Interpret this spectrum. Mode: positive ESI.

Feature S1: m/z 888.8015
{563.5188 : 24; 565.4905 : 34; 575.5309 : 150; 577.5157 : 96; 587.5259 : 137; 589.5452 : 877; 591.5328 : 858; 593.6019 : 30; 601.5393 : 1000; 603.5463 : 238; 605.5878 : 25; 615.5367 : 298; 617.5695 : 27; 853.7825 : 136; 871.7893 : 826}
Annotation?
Composition C56H106NO6+; not identified further. Likely class: Glycerolipids. Confidence 0.92. Elutes at 1688 s.
Peak assignments: m/z 587.5259 C35H71O6+; m/z 589.5452 C38H71NO3+•; m/z 591.5328 C38H71O4+; m/z 601.5393 C36H73O6+; m/z 615.5367 C40H71O4+

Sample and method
Species: Homo sapiens
Instrument: LTQ Velos ETD
Study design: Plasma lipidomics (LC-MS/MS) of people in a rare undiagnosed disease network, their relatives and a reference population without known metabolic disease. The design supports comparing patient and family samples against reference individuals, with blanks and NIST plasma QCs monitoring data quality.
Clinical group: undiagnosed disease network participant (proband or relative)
Material: blood plasma
Method: LC-MS/MS lipidomics positive mode
Title: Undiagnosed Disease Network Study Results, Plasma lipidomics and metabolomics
